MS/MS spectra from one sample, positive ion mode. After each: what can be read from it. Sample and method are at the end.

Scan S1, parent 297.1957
mass 80.948 i 0.019
mass 96.081 i 0.021
mass 144.081 i 0.868 id C10H10N+
mass 145.084 i 0.088
mass 154.122 i 0.260 id C9H16NO+
mass 158.096 i 0.026 id C11H12N+
mass 166.123 i 0.058 id C10H16NO+
mass 232.928 i 0.037
mass 250.939 i 0.058
mass 297.196 i 1.000 id C19H25N2O+ precursor
Annotation: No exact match. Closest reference: Yohimbine, COC(=O)C1C(O)CCC2CN3CCc4c([nH]c5ccccc45)C3CC21 ([M+H]+ 355.2016), shifted by -58.0055 (-C2H2O2). That gives C19H24N2O ([M+H]+). The scaffold is a hypothesis. Observed at 10.0 min.

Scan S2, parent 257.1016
mass 91.054 i 0.291 id C7H7+
mass 93.070 i 0.109 id C7H9+
mass 105.070 i 0.087 id C8H9+
mass 119.049 i 0.606 id C8H7O+
mass 121.065 i 0.121 id C8H9O+
mass 123.044 i 0.145 id C7H7O2+
mass 137.060 i 0.341 id C8H9O2+
mass 147.044 i 0.490 id C9H7O2+
mass 151.039 i 0.222 id C8H7O3+
mass 151.075 i 0.186 id C9H11O2+
mass 165.055 i 1.000 id C9H9O3+ (C3H8O3 lost)
mass 166.058 i 0.147
mass 179.070 i 0.972 id C10H11O3+ (C2H6O3 lost)
mass 180.074 i 0.118
mass 193.049 i 0.445 id C10H9O4+ (C2H8O2 lost)
mass 207.065 i 0.779 id C11H11O4+ (CH6O2 lost)
mass 208.068 i 0.110
mass 211.061 i 0.142 id C10H11O5+ (C2H6O lost)
mass 225.076 i 0.682 id C11H13O5+ (CH4O lost)
mass 226.079 i 0.104
mass 239.091 i 0.085 id C12H15O5+ (H2O lost)
mass 257.101 i 0.220 id C12H17O6+ precursor
Annotation: The ion is C12H17O6+. Estimated probability 1.00. Observed at 10.0 min.

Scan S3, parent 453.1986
mass 198.052 i 0.117 id C10H9NNaO2+
mass 212.069 i 0.162 id C11H11NNaO2+
mass 413.267 i 0.179
mass 422.979 i 0.043
mass 427.289 i 0.042
mass 435.189 i 1.000 id C23H28N2NaO5+ (H2O lost)
mass 436.191 i 0.292
mass 437.192 i 0.043
mass 453.201 i 0.134 id C23H30N2NaO6+ precursor
Annotation: Ion C23H30N2NaO6+, likely [M+Na]+ of C23H30N2O6; structure open. This ion alone may not settle the call. Estimated probability 0.91. Observed at 10.0 min.

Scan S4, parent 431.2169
mass 56.050 i 0.031 id C3H6N+
mass 70.065 i 0.067 id C4H8N+
mass 98.060 i 0.101 id C5H8NO+
mass 108.081 i 0.075 id C7H10N+
mass 124.076 i 0.141 id C7H10NO+
mass 162.055 i 0.040 id C9H8NO2+
mass 162.091 i 0.080 id C10H12NO+
mass 174.091 i 0.032 id C11H12NO+
mass 190.086 i 0.404 id C11H12NO2+
mass 191.090 i 0.055
mass 192.102 i 0.094 id C11H14NO2+
mass 216.102 i 0.031 id C13H14NO2+
mass 224.128 i 0.071 id C12H18NO3+
mass 234.113 i 0.036 id C13H16NO3+
mass 236.128 i 0.036 id C13H18NO3+
mass 266.139 i 0.130 id C14H20NO4+
mass 297.160 i 0.046 id C18H21N2O2+
mass 308.149 i 0.140 id C16H22NO5+
mass 381.180 i 0.044 id C22H25N2O4+ (CH6O2 lost)
mass 413.207 i 0.285 id C23H29N2O5+ (H2O lost)
mass 414.210 i 0.099
mass 431.217 i 1.000 id C23H31N2O6+ precursor
Annotation: Ion C23H31N2O6+, likely [M+H]+ of C23H30N2O6; structure open. Estimated probability 0.98. Observed at 10.0 min.

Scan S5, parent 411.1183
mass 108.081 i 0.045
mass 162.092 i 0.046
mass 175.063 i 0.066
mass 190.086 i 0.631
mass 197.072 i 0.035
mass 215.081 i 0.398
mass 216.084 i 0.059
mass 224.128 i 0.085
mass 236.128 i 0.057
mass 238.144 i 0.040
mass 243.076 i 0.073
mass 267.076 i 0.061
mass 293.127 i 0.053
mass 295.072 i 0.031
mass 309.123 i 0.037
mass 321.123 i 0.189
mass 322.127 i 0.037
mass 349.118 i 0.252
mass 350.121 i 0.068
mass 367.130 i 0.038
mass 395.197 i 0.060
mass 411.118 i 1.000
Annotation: No annotation. Observed at 10.0 min.

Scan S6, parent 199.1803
mass 72.045 i 0.067 id C3H6NO+
mass 74.097 i 1.000 id C4H12N+
mass 75.100 i 0.046
mass 83.086 i 0.046 id C6H11+
mass 100.076 i 0.331 id C5H10NO+ (C6H13N lost)
mass 114.055 i 0.062
mass 117.102 i 0.023
mass 199.180 i 0.468 id C11H23N2O+ precursor
Annotation: Ion C11H23N2O+, likely [M+H]+ of C11H22N2O; structure open. Class: Organic carbonic acids and derivatives. Estimated probability 0.95. Observed at 10.0 min.
Candidates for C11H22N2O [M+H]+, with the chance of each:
  0.20 3-cyclohexyl-1,1-diethylurea, CCN(CC)C(=O)NC1CCCCC1
  0.80 none of these

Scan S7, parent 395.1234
mass 215.082 i 0.115 id C12H11N2O2+
mass 227.118 i 0.076 id C14H15N2O+
mass 263.117 i 0.076 id C17H15N2O+
mass 264.125 i 0.023
mass 279.149 i 0.032 id C18H19N2O+
mass 281.128 i 0.100 id C17H17N2O2+
mass 289.096 i 0.032 id C18H13N2O2+
mass 290.104 i 0.100 id C15H16NO5+
mass 291.108 i 0.023
mass 293.130 i 0.023 id C18H17N2O2+
mass 305.127 i 0.160 id C19H17N2O2+ (C2H2O4 lost)
mass 306.131 i 0.038
mass 318.100 i 0.073 id C19H14N2O3+•
mass 321.123 i 0.049 id C19H17N2O3+ (C2H2O3 lost)
mass 322.126 i 0.022
mass 333.123 i 0.301 id C20H17N2O3+ (CH2O3 lost)
mass 333.160 i 0.026
mass 334.127 i 0.086
mass 349.118 i 0.056 id C20H17N2O4+ (CH2O2 lost)
mass 377.113 i 0.118 id C21H17N2O5+ (H2O lost)
mass 379.167 i 0.031
mass 395.123 i 1.000 id C21H19N2O6+ precursor
Annotation: Ion C21H19N2O6+, likely [M+H]+ of C21H18N2O6; structure open. Class: Camptothecins. Estimated probability 0.94. Observed at 10.0 min.

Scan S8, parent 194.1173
mass 58.066 i 0.172 id C3H8N+
mass 71.952 i 0.059
mass 89.060 i 0.188
mass 91.054 i 0.022
mass 93.070 i 0.021
mass 104.070 i 0.014
mass 107.049 i 0.036 id C7H7O+ (C4H9NO lost)
mass 107.960 i 0.017
mass 109.959 i 0.021
mass 112.978 i 0.014
mass 113.963 i 0.020
mass 119.049 i 0.015
mass 130.989 i 0.031
mass 131.974 i 0.025
mass 133.086 i 0.050
mass 135.044 i 0.553 id C8H7O2+ (C3H9N lost)
mass 135.117 i 0.014
mass 136.048 i 0.055
mass 136.086 i 0.018
mass 151.039 i 0.014
mass 165.055 i 0.023
mass 194.117 i 1.000 id C11H16NO2+ precursor
Annotation: The ion is C11H16NO2+. Estimated probability 1.00. Observed at 10.0 min.
Candidates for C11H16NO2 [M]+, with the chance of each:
  0.15 (4-carboxyphenyl)methyl-trimethylazanium, C[N+](C)(C)Cc1ccc(C(=O)O)cc1
  0.85 none of these

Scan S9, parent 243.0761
mass 72.081 i 0.024
mass 107.967 i 0.023
mass 158.096 i 0.017
mass 169.076 i 0.045 id C11H9N2+ (C2H2O3 lost)
mass 182.047 i 0.017
mass 197.071 i 0.086 id C12H9N2O+ (CH2O2 lost)
mass 215.081 i 0.834 id C12H11N2O2+ (CO lost)
mass 216.085 i 0.158
mass 243.076 i 1.000 id C13H11N2O3+ precursor
Annotation: Ion C13H11N2O3+, likely [M+H]+ of C13H10N2O3; structure open. Estimated probability 0.97. Observed at 10.0 min.

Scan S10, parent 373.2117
mass 86.055 i 0.024
mass 89.060 i 0.070
mass 110.096 i 0.062 id C7H12N+
mass 133.086 i 0.037
mass 144.081 i 0.766 id C10H10N+
mass 145.084 i 0.075
mass 170.118 i 0.077 id C9H16NO2+
mass 189.840 i 0.026
mass 190.086 i 0.056 id C11H12NO2+
mass 201.985 i 0.028
mass 212.127 i 0.033 id C11H18NO3+
mass 230.138 i 0.186 id C11H20NO4+
mass 231.143 i 0.034
mass 242.140 i 0.105 id C12H20NO4+
mass 313.189 i 0.070
mass 345.119 i 0.033
mass 373.212 i 1.000 id C21H29N2O4+ precursor
Annotation: Ion formula probably C21H29N2O4+. Estimated probability 0.68. Observed at 10.0 min.

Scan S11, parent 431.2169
mass 56.050 i 0.038 id C3H6N+
mass 70.065 i 0.071 id C4H8N+
mass 98.060 i 0.095 id C5H8NO+
mass 108.081 i 0.077 id C7H10N+
mass 124.076 i 0.151 id C7H10NO+
mass 162.091 i 0.074 id C10H12NO+
mass 174.091 i 0.040 id C11H12NO+
mass 190.086 i 0.402 id C11H12NO2+
mass 191.089 i 0.053
mass 192.102 i 0.076 id C11H14NO2+
mass 216.102 i 0.033 id C13H14NO2+
mass 224.127 i 0.065 id C12H18NO3+
mass 234.112 i 0.029 id C13H16NO3+
mass 236.128 i 0.038 id C13H18NO3+
mass 238.144 i 0.040 id C13H20NO3+
mass 266.139 i 0.137 id C14H20NO4+
mass 297.161 i 0.043 id C18H21N2O2+
mass 308.149 i 0.140 id C16H22NO5+
mass 381.182 i 0.041 id C22H25N2O4+ (CH6O2 lost)
mass 413.207 i 0.323 id C23H29N2O5+ (H2O lost)
mass 414.210 i 0.106
mass 431.217 i 1.000 id C23H31N2O6+ precursor
Annotation: Ion C23H31N2O6+, likely [M+H]+ of C23H30N2O6; structure open. Estimated probability 0.98. Observed at 10.1 min.

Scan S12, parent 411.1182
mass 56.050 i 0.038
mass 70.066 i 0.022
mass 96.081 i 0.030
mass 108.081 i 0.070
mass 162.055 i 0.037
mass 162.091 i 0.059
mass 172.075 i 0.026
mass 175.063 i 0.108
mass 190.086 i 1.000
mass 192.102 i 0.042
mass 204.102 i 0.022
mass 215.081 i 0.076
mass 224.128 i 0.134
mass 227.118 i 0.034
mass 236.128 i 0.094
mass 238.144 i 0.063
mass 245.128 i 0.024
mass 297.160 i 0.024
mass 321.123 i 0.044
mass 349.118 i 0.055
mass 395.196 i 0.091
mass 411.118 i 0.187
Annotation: Unassigned. Observed at 10.1 min.

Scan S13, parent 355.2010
mass 73.029 i 0.031 id C3H5O2+
mass 89.060 i 0.020
mass 134.096 i 0.024 id C9H12N+
mass 144.081 i 0.555 id C10H10N+
mass 145.085 i 0.055
mass 152.106 i 0.020
mass 161.083 i 0.024
mass 162.091 i 0.028 id C10H12NO+
mass 174.091 i 0.411 id C11H12NO+
mass 176.106 i 0.018
mass 180.102 i 0.028 id C10H14NO2+
mass 188.107 i 0.028 id C12H14NO+
mass 194.117 i 0.040 id C11H16NO2+
mass 212.128 i 0.229 id C11H18NO3+
mass 213.130 i 0.023
mass 224.128 i 0.135 id C12H18NO3+
mass 225.131 i 0.020
mass 271.120 i 0.023
mass 295.180 i 0.033 id C19H23N2O+ (C2H4O2 lost)
mass 315.110 i 0.038
mass 353.185 i 0.043
mass 355.201 i 1.000 id C21H27N2O3+ precursor
Annotation: The ion is C21H27N2O3+. Estimated probability 1.00. Observed at 10.1 min.

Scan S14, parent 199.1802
mass 72.045 i 0.068 id C3H6NO+
mass 74.097 i 1.000 id C4H12N+
mass 75.100 i 0.054
mass 83.086 i 0.050 id C6H11+
mass 100.076 i 0.345 id C5H10NO+ (C6H13N lost)
mass 114.055 i 0.057
mass 117.102 i 0.022
mass 199.180 i 0.435 id C11H23N2O+ precursor
Annotation: Ion C11H23N2O+, likely [M+H]+ of C11H22N2O; structure open. Class: Organic carbonic acids and derivatives. Estimated probability 0.95. Observed at 10.1 min.
Candidates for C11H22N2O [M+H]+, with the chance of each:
  0.20 3-cyclohexyl-1,1-diethylurea, CCN(CC)C(=O)NC1CCCCC1
  0.80 none of these

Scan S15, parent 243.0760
mass 72.081 i 0.032
mass 93.070 i 0.020
mass 169.076 i 0.044 id C11H9N2+ (C2H2O3 lost)
mass 197.070 i 0.076 id C12H9N2O+ (CH2O2 lost)
mass 198.074 i 0.019
mass 215.081 i 0.856 id C12H11N2O2+ (CO lost)
mass 216.085 i 0.152
mass 226.191 i 0.022
mass 243.076 i 1.000 id C13H11N2O3+ precursor
Annotation: Ion C13H11N2O3+, likely [M+H]+ of C13H10N2O3; structure open. Estimated probability 0.97. Observed at 10.1 min.

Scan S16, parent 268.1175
mass 69.034 i 0.023
mass 72.045 i 0.022
mass 88.076 i 0.043 id C4H10NO+
mass 113.060 i 0.041 id C6H9O2+
mass 122.060 i 0.038
mass 139.039 i 0.025
mass 148.076 i 0.077 id C9H10NO+
mass 149.023 i 0.097 id C8H5O3+
mass 150.055 i 0.028
mass 166.086 i 1.000 id C9H12NO2+
mass 167.034 i 0.082 id C8H7O4+
mass 167.090 i 0.103
mass 168.065 i 0.577 id C8H10NO3+
mass 169.069 i 0.063
mass 181.049 i 0.285 id C9H9O4+ (C4H9NO lost)
mass 182.053 i 0.027
mass 182.081 i 0.022
mass 208.097 i 0.027
mass 236.091 i 0.287 id C12H14NO4+ (CH4O lost)
mass 237.095 i 0.045
mass 250.108 i 0.024
mass 268.118 i 0.638 id C13H18NO5+ precursor
Annotation: Ion C13H18NO5+, likely [M+H]+ of C13H17NO5; structure open. Estimated probability 0.96. Observed at 10.1 min.

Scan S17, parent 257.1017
mass 91.054 i 0.273 id C7H7+
mass 93.070 i 0.102 id C7H9+
mass 109.065 i 0.083 id C7H9O+
mass 119.049 i 0.558 id C8H7O+
mass 121.065 i 0.149 id C8H9O+
mass 123.044 i 0.113 id C7H7O2+
mass 137.060 i 0.299 id C8H9O2+
mass 147.044 i 0.392 id C9H7O2+
mass 151.039 i 0.250 id C8H7O3+
mass 151.075 i 0.147 id C9H11O2+
mass 165.055 i 1.000 id C9H9O3+ (C3H8O3 lost)
mass 166.057 i 0.114
mass 179.070 i 1.000 id C10H11O3+ (C2H6O3 lost)
mass 180.074 i 0.125
mass 193.049 i 0.396 id C10H9O4+ (C2H8O2 lost)
mass 207.065 i 0.814 id C11H11O4+ (CH6O2 lost)
mass 208.068 i 0.125
mass 211.060 i 0.177 id C10H11O5+ (C2H6O lost)
mass 225.076 i 0.694 id C11H13O5+ (CH4O lost)
mass 226.080 i 0.099
mass 239.092 i 0.089 id C12H15O5+ (H2O lost)
mass 257.102 i 0.236 id C12H17O6+ precursor
Annotation: Ion C12H17O6+, likely [M+H]+ of C12H16O6; structure open. Estimated probability 0.84. Observed at 10.1 min.

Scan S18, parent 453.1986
mass 62.972 i 0.028
mass 112.862 i 0.023
mass 198.053 i 0.075 id C10H9NNaO2+
mass 212.069 i 0.184 id C11H11NNaO2+
mass 246.110 i 0.038
mass 370.098 i 0.030
mass 413.155 i 0.073
mass 413.267 i 0.107
mass 435.189 i 1.000 id C23H28N2NaO5+ (H2O lost)
mass 436.192 i 0.326
mass 453.198 i 0.133 id C23H30N2NaO6+ precursor
Annotation: The ion is C23H30N2NaO6+. This ion alone may not settle the call. Estimated probability 0.90. Observed at 10.1 min.

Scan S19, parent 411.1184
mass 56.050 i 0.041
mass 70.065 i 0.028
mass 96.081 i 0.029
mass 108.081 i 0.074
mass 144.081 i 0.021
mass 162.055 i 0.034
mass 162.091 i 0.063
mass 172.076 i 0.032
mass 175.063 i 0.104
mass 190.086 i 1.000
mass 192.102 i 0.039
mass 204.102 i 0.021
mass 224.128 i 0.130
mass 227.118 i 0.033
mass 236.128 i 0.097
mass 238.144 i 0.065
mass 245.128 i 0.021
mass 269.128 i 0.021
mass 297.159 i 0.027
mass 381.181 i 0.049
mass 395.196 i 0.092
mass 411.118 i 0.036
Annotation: No annotation. Observed at 10.1 min.

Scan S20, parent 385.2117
mass 89.060 i 0.083
mass 107.070 i 0.118 id C4H11O3+
mass 110.096 i 0.085 id C7H12N+
mass 132.081 i 0.031 id C9H10N+
mass 144.081 i 0.024 id C10H10N+
mass 160.076 i 0.284 id C10H10NO+
mass 161.079 i 0.042
mass 168.102 i 0.030 id C9H14NO2+
mass 174.091 i 0.027 id C11H12NO+
mass 197.108 i 0.048 id C13H13N2+
mass 215.118 i 0.031 id C13H15N2O+
mass 219.076 i 0.180 id C11H11N2O3+
mass 226.144 i 0.040 id C12H20NO3+
mass 238.143 i 0.053 id C13H20NO3+
mass 251.155 i 0.049 id C17H19N2+
mass 267.149 i 0.023 id C17H19N2O+
mass 269.165 i 0.064 id C17H21N2O+
mass 281.113 i 0.106
mass 325.140 i 0.038
mass 367.201 i 0.135 id C22H27N2O3+ (H2O lost)
mass 368.202 i 0.051
mass 385.212 i 1.000 id C22H29N2O4+ precursor
Annotation: The ion is C22H29N2O4+. Class: Corynanthean-type alkaloids. Estimated probability 1.00. Observed at 10.2 min.

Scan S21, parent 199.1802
mass 72.045 i 0.059 id C3H6NO+
mass 74.097 i 1.000 id C4H12N+
mass 75.100 i 0.050
mass 83.086 i 0.054 id C6H11+
mass 100.076 i 0.309 id C5H10NO+ (C6H13N lost)
mass 114.055 i 0.069
mass 117.102 i 0.022
mass 199.181 i 0.480 id C11H23N2O+ precursor
Annotation: Ion C11H23N2O+, likely [M+H]+ of C11H22N2O; structure open. Estimated probability 0.95. Observed at 10.2 min.
Candidates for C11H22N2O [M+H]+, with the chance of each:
  0.20 3-cyclohexyl-1,1-diethylurea, CCN(CC)C(=O)NC1CCCCC1
  0.80 none of these

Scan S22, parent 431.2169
mass 56.050 i 0.031 id C3H6N+
mass 70.065 i 0.061 id C4H8N+
mass 98.060 i 0.100 id C5H8NO+
mass 108.081 i 0.093 id C7H10N+
mass 124.076 i 0.184 id C7H10NO+
mass 162.091 i 0.067 id C10H12NO+
mass 174.091 i 0.033 id C11H12NO+
mass 190.086 i 0.423 id C11H12NO2+
mass 191.090 i 0.054
mass 192.102 i 0.096 id C11H14NO2+
mass 216.102 i 0.033 id C13H14NO2+
mass 224.128 i 0.072 id C12H18NO3+
mass 234.112 i 0.039 id C13H16NO3+
mass 236.128 i 0.034 id C13H18NO3+
mass 238.144 i 0.031 id C13H20NO3+
mass 266.139 i 0.159 id C14H20NO4+
mass 297.160 i 0.037 id C18H21N2O2+
mass 308.149 i 0.140 id C16H22NO5+
mass 381.181 i 0.034 id C22H25N2O4+ (CH6O2 lost)
mass 413.207 i 0.334 id C23H29N2O5+ (H2O lost)
mass 414.209 i 0.107
mass 431.218 i 1.000 id C23H31N2O6+ precursor
Annotation: Ion C23H31N2O6+, likely [M+H]+ of C23H30N2O6; structure open. Estimated probability 0.98. Observed at 10.2 min.

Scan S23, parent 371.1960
mass 56.050 i 0.018 id C3H6N+
mass 70.065 i 0.031 id C4H8N+
mass 80.948 i 0.014
mass 89.060 i 0.035
mass 110.097 i 0.067 id C7H12N+
mass 124.087 i 0.028
mass 124.112 i 0.016 id C8H14N+
mass 132.081 i 0.025 id C9H10N+
mass 144.081 i 0.036 id C10H10N+
mass 160.076 i 0.325 id C10H10NO+
mass 161.079 i 0.036
mass 212.128 i 0.088 id C11H18NO3+
mass 215.119 i 0.014 id C13H15N2O+
mass 241.134 i 0.023 id C15H17N2O+
mass 267.150 i 0.018 id C17H19N2O+
mass 269.164 i 0.065 id C17H21N2O+
mass 270.167 i 0.018
mass 281.805 i 0.016
mass 353.186 i 0.055 id C21H25N2O3+ (H2O lost)
mass 354.188 i 0.018
mass 369.179 i 0.031
mass 371.196 i 1.000 id C21H27N2O4+ precursor
Annotation: Ion C21H27N2O4+, likely [M+H]+ of C21H26N2O4; structure open. Estimated probability 0.98. Observed at 10.2 min.

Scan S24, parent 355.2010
mass 55.044 i 0.021
mass 73.029 i 0.049 id C3H5O2+
mass 89.060 i 0.039
mass 96.920 i 0.016
mass 133.086 i 0.021
mass 144.081 i 0.786 id C10H10N+
mass 145.084 i 0.099
mass 148.151 i 0.021
mass 154.058 i 0.018
mass 161.841 i 0.017
mass 162.091 i 0.021
mass 174.092 i 0.210 id C11H12NO+
mass 180.102 i 0.019
mass 194.118 i 0.057 id C11H16NO2+
mass 212.128 i 0.193 id C11H18NO3+
mass 224.128 i 0.076 id C12H18NO3+
mass 283.173 i 0.029
mass 353.186 i 0.043
mass 355.201 i 1.000 id C21H27N2O3+ precursor
Annotation: The ion is C21H27N2O3+. Estimated probability 1.00. Observed at 10.2 min.

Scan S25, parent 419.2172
mass 56.086 i 0.029
mass 70.065 i 0.038 id C4H8N+
mass 152.107 i 0.065 id C9H14NO+
mass 176.071 i 0.112 id C10H10NO2+
mass 238.145 i 0.041 id C13H20NO3+
mass 254.918 i 0.035
mass 268.155 i 0.310 id C14H22NO4+
mass 269.158 i 0.060
mass 310.165 i 0.066 id C16H24NO5+
mass 383.198 i 0.087 id C22H27N2O4+ (2 H2O lost)
mass 401.206 i 0.128 id C22H29N2O5+ (H2O lost)
mass 402.209 i 0.057
mass 417.202 i 0.139
mass 419.218 i 1.000 id C22H31N2O6+ precursor
Annotation: Ion C22H31N2O6+, likely [M+H]+ of C22H30N2O6; structure open. Estimated probability 0.92. Observed at 10.2 min.

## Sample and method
Sample origin: Mitragyna speciosa
Mass spectrometer: Q Exactive Plus
Material: leaf
Method: positive mode, Q Exactive Plus
Strain: red vein
Data set: Mitragyna speciosa alkaloid fraction from MeOH crude extract
Repository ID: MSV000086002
